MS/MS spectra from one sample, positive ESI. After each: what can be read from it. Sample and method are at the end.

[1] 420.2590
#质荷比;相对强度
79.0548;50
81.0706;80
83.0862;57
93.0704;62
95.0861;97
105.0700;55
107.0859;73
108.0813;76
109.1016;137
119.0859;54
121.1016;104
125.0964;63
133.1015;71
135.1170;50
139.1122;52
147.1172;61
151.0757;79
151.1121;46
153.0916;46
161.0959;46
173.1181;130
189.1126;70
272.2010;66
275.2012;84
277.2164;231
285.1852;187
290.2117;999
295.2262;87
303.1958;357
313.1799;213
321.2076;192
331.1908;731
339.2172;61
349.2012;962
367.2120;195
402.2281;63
Composition C20H38NO8+; not identified further. Retention time: 394 s.
Annotated peaks: 79.0548 = C6H7+; 81.0706 = C6H9+; 83.0862 = C6H11+; 93.0704 = C7H9+; 95.0861 = C7H11+; 105.0700 = C8H9+; 107.0859 = C8H11+; 109.1016 = C8H13+; 119.0859 = C9H11+; 121.1016 = C9H13+; 125.0964 = C8H13O+; 133.1015 = C10H13+; 135.1170 = C10H15+; 139.1122 = C9H15O+; 147.1172 = C11H15+; 151.0757 = C9H11O2+; 151.1121 = C10H15O+; 153.0916 = C9H13O2+; 161.0959 = C11H13O+; 173.1181 = C9H17O3+; 189.1126 = C9H17O4+; 272.2010 = C18H26NO+; 275.2012 = C18H27O2+; 277.2164 = C18H29O2+; 285.1852 = C19H25O2+; 290.2117 = C18H28NO2+; 303.1958 = C19H27O3+; 321.2076 = C19H29O4+; 331.1908 = C20H27O4+; 339.2172 = C19H31O5+; 349.2012 = C20H29O5+; 367.2120 = C20H31O6+

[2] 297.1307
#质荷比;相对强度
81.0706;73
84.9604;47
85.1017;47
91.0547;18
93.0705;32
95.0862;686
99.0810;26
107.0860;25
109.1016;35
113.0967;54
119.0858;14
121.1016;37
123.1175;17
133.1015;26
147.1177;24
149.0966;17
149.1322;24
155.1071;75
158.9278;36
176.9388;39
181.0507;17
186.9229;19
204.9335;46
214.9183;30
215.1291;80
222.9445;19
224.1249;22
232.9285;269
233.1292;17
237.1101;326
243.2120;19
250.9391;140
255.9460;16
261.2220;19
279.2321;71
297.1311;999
Likely formula C13H22O6 ([M+Na]+, ion C13H22NaO6+). Likely class: Carboxylic acids and derivatives. Retention time: 412 s.
Possible structures for C13H22O6 [M+Na]+ (probability): 2,2-bis(acetyloxymethyl)pentyl acetate, CCCC(COC(C)=O)(COC(C)=O)COC(C)=O: 0.14; 4,7-diacetyloxyheptyl acetate, CC(=O)OCCCC(CCCOC(C)=O)OC(C)=O: 0.06; (3,5-diacetyloxy-2,4-dimethylpentyl) acetate, CC(=O)OCC(C)C(OC(C)=O)C(C)COC(C)=O: 0.06; CCCCC(OC(C)=O)C(COC(C)=O)OC(C)=O (in silico): 0.06; not listed: 0.68
Annotated peaks: 81.0706 = C6H9+; 85.1017 = C6H13+; 93.0705 = C7H9+; 95.0862 = C7H11+; 109.1016 = C8H13+; 113.0967 = C7H13O+; 121.1016 = C9H13+; 155.1071 = C9H15O2+; 215.1291 = C11H19O4+; 237.1101 = C11H18NaO4+; 297.1311 = C13H22NaO6+ (precursor)

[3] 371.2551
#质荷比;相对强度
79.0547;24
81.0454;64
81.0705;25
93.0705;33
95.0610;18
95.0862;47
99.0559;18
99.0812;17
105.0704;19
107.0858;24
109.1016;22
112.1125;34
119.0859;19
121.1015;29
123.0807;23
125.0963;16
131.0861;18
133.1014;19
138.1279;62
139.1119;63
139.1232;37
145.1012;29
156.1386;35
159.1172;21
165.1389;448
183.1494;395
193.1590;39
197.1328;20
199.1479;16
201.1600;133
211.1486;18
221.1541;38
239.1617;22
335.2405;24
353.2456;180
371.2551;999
The ion is best explained as C19H35N2O5+. Retention time: 383 s.
Annotated peaks: 79.0547 = C6H7+; 81.0454 = C4H5N2+; 81.0705 = C6H9+; 93.0705 = C7H9+; 95.0610 = C5H7N2+; 95.0862 = C7H11+; 105.0704 = C8H9+; 107.0858 = C8H11+; 109.1016 = C8H13+; 112.1125 = C7H14N+; 119.0859 = C9H11+; 121.1015 = C9H13+; 123.0807 = C8H11O+; 131.0861 = C10H11+; 133.1014 = C10H13+; 138.1279 = C9H16N+; 139.1119 = C9H15O+; 139.1232 = C8H15N2+; 145.1012 = C11H13+; 156.1386 = C9H18NO+; 159.1172 = C12H15+; 165.1389 = C10H17N2+; 183.1494 = C10H19N2O+; 193.1590 = C13H21O+; 197.1328 = C15H17+; 201.1600 = C10H21N2O2+; 221.1541 = C14H21O2+; 239.1617 = C9H23N2O5+; 353.2456 = C19H33N2O4+; 371.2551 = C19H35N2O5+ (precursor)

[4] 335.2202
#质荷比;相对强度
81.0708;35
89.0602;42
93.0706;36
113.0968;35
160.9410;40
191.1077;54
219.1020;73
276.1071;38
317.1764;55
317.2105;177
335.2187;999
Composition C18H32NaO4+; not identified further. Another ion of the same compound would help confirm this. Retention time: 383 s.
Annotated peaks: 81.0708 = C6H9+; 93.0706 = C7H9+; 113.0968 = C7H13O+; 317.2105 = C18H30NaO3+; 335.2187 = C18H32NaO4+ (precursor)

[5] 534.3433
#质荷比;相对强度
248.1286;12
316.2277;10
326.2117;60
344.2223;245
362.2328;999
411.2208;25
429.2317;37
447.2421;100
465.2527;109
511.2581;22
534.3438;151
Unassigned. Retention time: 411 s.

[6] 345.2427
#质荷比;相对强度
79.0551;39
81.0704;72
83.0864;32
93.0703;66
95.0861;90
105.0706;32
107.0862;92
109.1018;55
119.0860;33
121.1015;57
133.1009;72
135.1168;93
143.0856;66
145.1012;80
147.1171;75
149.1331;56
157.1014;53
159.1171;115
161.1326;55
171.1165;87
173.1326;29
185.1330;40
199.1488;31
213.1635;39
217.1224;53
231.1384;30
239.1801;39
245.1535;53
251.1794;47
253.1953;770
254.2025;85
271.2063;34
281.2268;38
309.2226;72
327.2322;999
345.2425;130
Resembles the [M+H]+ spectrum of androstanedione (CC12CCC3C(CCC4CC(=O)CCC43C)C1CCC2=O, m/z 289.2162); the precursor differs by +C3H4O. 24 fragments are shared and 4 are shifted. So [M+H]+ of C22H32O3. Treat the relationship as a lead only. Retention time: 409 s.
Annotated peaks: 81.0704 = C6H9+; 93.0703 = C7H9+; 95.0861 = C7H11+; 105.0706 = C8H9+; 107.0862 = C8H11+; 109.1018 = C8H13+; 119.0860 = C9H11+; 121.1015 = C9H13+; 133.1009 = C10H13+; 135.1168 = C10H15+; 145.1012 = C11H13+; 147.1171 = C11H15+; 149.1331 = C11H17+; 157.1014 = C12H13+; 159.1171 = C12H15+; 161.1326 = C12H17+; 171.1165 = C13H15+; 173.1326 = C13H17+; 185.1330 = C14H17+; 213.1635 = C16H21+; 217.1224 = C14H17O2+; 245.1535 = C16H21O2+; 253.1953 = C19H25+; 271.2063 = C19H27O+; 309.2226 = C22H29O+; 327.2322 = C22H31O2+; 345.2425 = C22H33O3+ (precursor)

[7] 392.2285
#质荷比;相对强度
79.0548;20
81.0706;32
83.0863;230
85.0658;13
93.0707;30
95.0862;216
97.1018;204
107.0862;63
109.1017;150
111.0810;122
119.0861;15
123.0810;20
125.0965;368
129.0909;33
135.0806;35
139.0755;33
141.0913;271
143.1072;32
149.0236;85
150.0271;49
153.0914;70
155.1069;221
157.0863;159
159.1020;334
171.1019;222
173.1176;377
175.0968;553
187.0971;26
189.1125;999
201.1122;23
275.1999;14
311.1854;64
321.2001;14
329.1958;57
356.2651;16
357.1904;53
Likely formula C18H30O8 ([M+NH4]+, ion C18H34NO8+). Retention time: 402 s.
Possible structures for C18H30O8 [M+NH4]+ (probability): O=C(O)CCCCCCCC(=O)OCOC(=O)CCCCCCC(=O)O (in silico): 0.22; 9-(8-carboxyoctanoylperoxy)-9-oxononanoic acid, O=C(O)CCCCCCCC(=O)OOC(=O)CCCCCCCC(=O)O: 0.06; not listed: 0.72
Annotated peaks: 83.0863 = C6H11+; 95.0862 = C7H11+; 97.1018 = C7H13+; 107.0862 = C8H11+; 109.1017 = C8H13+; 111.0810 = C7H11O+; 125.0965 = C8H13O+; 141.0913 = C8H13O2+; 149.0236 = C8H5O3+; 153.0914 = C9H13O2+; 155.1069 = C9H15O2+; 157.0863 = C8H13O3+; 159.1020 = C8H15O3+; 171.1019 = C9H15O3+; 173.1176 = C9H17O3+; 175.0968 = C8H15O4+; 189.1125 = C9H17O4+; 311.1854 = C17H27O5+; 329.1958 = C17H29O6+; 357.1904 = C18H29O7+

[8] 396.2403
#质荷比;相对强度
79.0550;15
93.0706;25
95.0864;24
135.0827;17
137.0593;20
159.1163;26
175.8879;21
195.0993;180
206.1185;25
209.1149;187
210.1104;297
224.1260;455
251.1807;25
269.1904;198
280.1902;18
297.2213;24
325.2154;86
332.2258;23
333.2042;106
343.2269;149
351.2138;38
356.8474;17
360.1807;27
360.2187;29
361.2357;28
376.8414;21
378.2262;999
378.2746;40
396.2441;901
Unknown. Retention time: 404 s.

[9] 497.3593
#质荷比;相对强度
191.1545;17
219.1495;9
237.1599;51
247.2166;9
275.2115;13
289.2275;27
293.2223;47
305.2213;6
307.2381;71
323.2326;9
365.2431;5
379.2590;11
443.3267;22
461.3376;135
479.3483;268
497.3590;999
Likely formula C27H48N2O6 ([M+H]+, ion C27H49N2O6+). Retention time: 391 s.
Annotated peaks: 191.1545 = C12H19N2+; 237.1599 = C13H21N2O2+; 275.2115 = C17H27N2O+; 289.2275 = C18H29N2O+; 293.2223 = C17H29N2O2+; 307.2381 = C18H31N2O2+; 379.2590 = C21H35N2O4+; 443.3267 = C27H43N2O3+; 461.3376 = C27H45N2O4+; 479.3483 = C27H47N2O5+; 497.3590 = C27H49N2O6+ (precursor)

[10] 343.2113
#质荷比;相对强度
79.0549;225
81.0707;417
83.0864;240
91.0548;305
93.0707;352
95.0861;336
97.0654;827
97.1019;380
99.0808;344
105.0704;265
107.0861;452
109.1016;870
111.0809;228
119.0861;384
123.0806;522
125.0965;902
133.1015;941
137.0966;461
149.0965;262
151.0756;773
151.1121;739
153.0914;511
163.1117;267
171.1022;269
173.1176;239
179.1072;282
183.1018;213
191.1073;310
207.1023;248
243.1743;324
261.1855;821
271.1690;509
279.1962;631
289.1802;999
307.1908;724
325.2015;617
Composition C18H31O6+; not identified further. Retention time: 404 s.
Annotated peaks: 79.0549 = C6H7+; 81.0707 = C6H9+; 83.0864 = C6H11+; 91.0548 = C7H7+; 93.0707 = C7H9+; 95.0861 = C7H11+; 97.0654 = C6H9O+; 97.1019 = C7H13+; 99.0808 = C6H11O+; 105.0704 = C8H9+; 107.0861 = C8H11+; 109.1016 = C8H13+; 111.0809 = C7H11O+; 119.0861 = C9H11+; 123.0806 = C8H11O+; 125.0965 = C8H13O+; 133.1015 = C10H13+; 137.0966 = C9H13O+; 149.0965 = C10H13O+; 151.0756 = C9H11O2+; 151.1121 = C10H15O+; 153.0914 = C9H13O2+; 163.1117 = C11H15O+; 171.1022 = C9H15O3+; 173.1176 = C9H17O3+; 179.1072 = C11H15O2+; 183.1018 = C10H15O3+; 243.1743 = C17H23O+; 261.1855 = C17H25O2+; 271.1690 = C18H23O2+; 279.1962 = C17H27O3+; 289.1802 = C18H25O3+; 307.1908 = C18H27O4+; 325.2015 = C18H29O5+

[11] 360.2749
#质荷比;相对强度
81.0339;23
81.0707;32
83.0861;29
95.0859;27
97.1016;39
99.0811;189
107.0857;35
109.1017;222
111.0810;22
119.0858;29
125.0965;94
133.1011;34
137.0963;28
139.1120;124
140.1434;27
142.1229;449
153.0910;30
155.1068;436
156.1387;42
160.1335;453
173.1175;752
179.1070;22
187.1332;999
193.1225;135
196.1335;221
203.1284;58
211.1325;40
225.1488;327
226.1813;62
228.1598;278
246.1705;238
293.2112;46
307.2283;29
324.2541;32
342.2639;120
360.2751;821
Likely formula C19H37NO5 ([M+H]+, ion C19H38NO5+). Retention time: 389 s.
Annotated peaks: 99.0811 = C6H11O+; 109.1017 = C8H13+; 125.0965 = C8H13O+; 139.1120 = C9H15O+; 142.1229 = C8H16NO+; 155.1068 = C9H15O2+; 156.1387 = C9H18NO+; 160.1335 = C8H18NO2+; 173.1175 = C9H17O3+; 187.1332 = C10H19O3+; 193.1225 = C12H17O2+; 196.1335 = C11H18NO2+; 203.1284 = C10H19O4+; 226.1813 = C13H24NO2+; 228.1598 = C12H22NO3+; 246.1705 = C12H24NO4+; 293.2112 = C18H29O3+; 342.2639 = C19H36NO4+; 360.2751 = C19H38NO5+ (precursor)

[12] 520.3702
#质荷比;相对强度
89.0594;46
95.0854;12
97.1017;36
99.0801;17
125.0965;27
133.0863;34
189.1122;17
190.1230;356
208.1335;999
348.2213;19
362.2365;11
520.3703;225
Not annotated. Retention time: 407 s.

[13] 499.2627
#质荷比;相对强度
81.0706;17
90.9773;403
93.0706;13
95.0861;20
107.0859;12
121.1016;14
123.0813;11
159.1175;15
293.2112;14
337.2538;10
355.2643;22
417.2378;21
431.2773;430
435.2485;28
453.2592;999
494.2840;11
No confident match or formula. Retention time: 410 s.

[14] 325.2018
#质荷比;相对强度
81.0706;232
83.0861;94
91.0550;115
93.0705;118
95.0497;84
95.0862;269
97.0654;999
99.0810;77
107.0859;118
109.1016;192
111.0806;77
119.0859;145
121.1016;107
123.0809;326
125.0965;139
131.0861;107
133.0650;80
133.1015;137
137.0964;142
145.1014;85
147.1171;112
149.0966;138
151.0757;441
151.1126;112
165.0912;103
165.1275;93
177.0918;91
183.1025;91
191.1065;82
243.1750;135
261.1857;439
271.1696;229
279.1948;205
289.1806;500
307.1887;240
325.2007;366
Composition C18H29O5+; not identified further. Possibly an in-source product of scan 10. Retention time: 403 s.
Annotated peaks: 81.0706 = C6H9+; 83.0861 = C6H11+; 91.0550 = C7H7+; 93.0705 = C7H9+; 95.0497 = C6H7O+; 95.0862 = C7H11+; 97.0654 = C6H9O+; 99.0810 = C6H11O+; 107.0859 = C8H11+; 109.1016 = C8H13+; 111.0806 = C7H11O+; 119.0859 = C9H11+; 121.1016 = C9H13+; 123.0809 = C8H11O+; 125.0965 = C8H13O+; 131.0861 = C10H11+; 133.0650 = C9H9O+; 133.1015 = C10H13+; 137.0964 = C9H13O+; 145.1014 = C11H13+; 147.1171 = C11H15+; 149.0966 = C10H13O+; 151.0757 = C9H11O2+; 151.1126 = C10H15O+; 165.0912 = C10H13O2+; 165.1275 = C11H17O+; 177.0918 = C11H13O2+; 183.1025 = C10H15O3+; 191.1065 = C12H15O2+; 243.1750 = C17H23O+; 261.1857 = C17H25O2+; 271.1696 = C18H23O2+; 289.1806 = C18H25O3+; 325.2007 = C18H29O5+ (precursor)

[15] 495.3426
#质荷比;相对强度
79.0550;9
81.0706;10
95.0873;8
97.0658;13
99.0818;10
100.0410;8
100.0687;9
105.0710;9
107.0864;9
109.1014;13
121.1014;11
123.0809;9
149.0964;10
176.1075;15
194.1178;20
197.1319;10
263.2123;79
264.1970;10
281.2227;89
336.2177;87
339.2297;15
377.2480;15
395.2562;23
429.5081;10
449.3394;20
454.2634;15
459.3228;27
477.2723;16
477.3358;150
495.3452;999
Best ion formula, uncertain: C27H47N2O6+. Retention time: 412 s.
Annotated peaks: 79.0550 = C6H7+; 81.0706 = C6H9+; 97.0658 = C6H9O+; 99.0818 = C6H11O+; 105.0710 = C8H9+; 107.0864 = C8H11+; 109.1014 = C8H13+; 121.1014 = C9H13+; 123.0809 = C8H11O+; 149.0964 = C10H13O+; 176.1075 = C11H14NO+; 194.1178 = C11H16NO2+; 263.2123 = C16H27N2O+; 264.1970 = C16H26NO2+; 281.2227 = C16H29N2O2+; 336.2177 = C19H30NO4+; 339.2297 = C18H31N2O4+; 377.2480 = C26H33O2+; 395.2562 = C21H35N2O5+; 449.3394 = C26H45N2O4+; 459.3228 = C27H43N2O4+; 477.3358 = C27H45N2O5+; 495.3452 = C27H47N2O6+ (precursor)

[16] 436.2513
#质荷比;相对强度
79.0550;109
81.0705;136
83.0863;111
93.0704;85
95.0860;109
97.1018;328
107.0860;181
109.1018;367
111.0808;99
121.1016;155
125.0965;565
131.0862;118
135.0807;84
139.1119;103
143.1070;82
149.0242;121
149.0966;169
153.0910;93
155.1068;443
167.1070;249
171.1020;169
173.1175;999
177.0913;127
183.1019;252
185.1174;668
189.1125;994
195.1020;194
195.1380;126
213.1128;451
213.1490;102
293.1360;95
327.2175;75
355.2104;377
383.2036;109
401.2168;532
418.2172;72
Likely formula C20H34O9 ([M+NH4]+, ion C20H38NO9+). Retention time: 392 s.
Annotated peaks: 79.0550 = C6H7+; 81.0705 = C6H9+; 83.0863 = C6H11+; 93.0704 = C7H9+; 95.0860 = C7H11+; 97.1018 = C7H13+; 107.0860 = C8H11+; 109.1018 = C8H13+; 111.0808 = C7H11O+; 121.1016 = C9H13+; 125.0965 = C8H13O+; 131.0862 = C10H11+; 135.0807 = C9H11O+; 139.1119 = C9H15O+; 143.1070 = C8H15O2+; 149.0242 = C8H5O3+; 149.0966 = C10H13O+; 153.0910 = C9H13O2+; 155.1068 = C9H15O2+; 167.1070 = C10H15O2+; 171.1020 = C9H15O3+; 173.1175 = C9H17O3+; 177.0913 = C11H13O2+; 183.1019 = C10H15O3+; 185.1174 = C10H17O3+; 189.1125 = C9H17O4+; 195.1020 = C11H15O3+; 195.1380 = C12H19O2+; 213.1128 = C11H17O4+; 213.1490 = C12H21O3+; 327.2175 = C18H31O5+; 401.2168 = C20H33O8+

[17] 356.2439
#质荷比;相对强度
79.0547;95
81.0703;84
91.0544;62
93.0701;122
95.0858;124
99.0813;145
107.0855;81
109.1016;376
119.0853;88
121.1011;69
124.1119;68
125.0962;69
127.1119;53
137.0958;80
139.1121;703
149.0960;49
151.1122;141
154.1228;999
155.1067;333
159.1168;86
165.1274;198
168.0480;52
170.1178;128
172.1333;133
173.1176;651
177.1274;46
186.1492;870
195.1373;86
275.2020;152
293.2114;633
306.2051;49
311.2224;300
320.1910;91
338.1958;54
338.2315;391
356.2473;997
Not annotated. Retention time: 405 s.

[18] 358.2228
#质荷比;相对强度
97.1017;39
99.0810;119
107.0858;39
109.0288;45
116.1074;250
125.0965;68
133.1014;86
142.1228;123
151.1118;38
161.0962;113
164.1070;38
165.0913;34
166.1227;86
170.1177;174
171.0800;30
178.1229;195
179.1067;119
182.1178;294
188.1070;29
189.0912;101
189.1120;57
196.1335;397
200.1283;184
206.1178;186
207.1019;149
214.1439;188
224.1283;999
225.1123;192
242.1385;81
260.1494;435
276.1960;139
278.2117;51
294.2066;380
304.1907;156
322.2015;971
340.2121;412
Likely formula C18H31NO6 ([M+H]+, ion C18H32NO6+). Retention time: 397 s.
Annotated peaks: 99.0810 = C6H11O+; 109.0288 = C6H5O2+; 116.1074 = C6H14NO+; 125.0965 = C8H13O+; 133.1014 = C10H13+; 142.1228 = C8H16NO+; 161.0962 = C11H13O+; 166.1227 = C10H16NO+; 170.1177 = C9H16NO2+; 178.1229 = C11H16NO+; 179.1067 = C11H15O2+; 182.1178 = C10H16NO2+; 189.0912 = C12H13O2+; 189.1120 = C9H17O4+; 196.1335 = C11H18NO2+; 200.1283 = C10H18NO3+; 214.1439 = C11H20NO3+; 224.1283 = C12H18NO3+; 225.1123 = C12H17O4+; 242.1385 = C12H20NO4+; 260.1494 = C12H22NO5+; 276.1960 = C17H26NO2+; 278.2117 = C17H28NO2+; 294.2066 = C17H28NO3+; 304.1907 = C18H26NO3+; 322.2015 = C18H28NO4+; 340.2121 = C18H30NO5+

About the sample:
Species: Mus musculus
Mass spectrometer: Q Exactive
Preparation in this study: Fecal samples extracted with methanol-water (4:1) with sulfadimethoxine internal standard; reverse-phase C18 LC-MS on Q Exactive, positive electrospray.
Sample: material: feces; health: healthy; extract: methanol-water (4:1); method: C18 reverse phase, positive ESI, Q Exactive
Data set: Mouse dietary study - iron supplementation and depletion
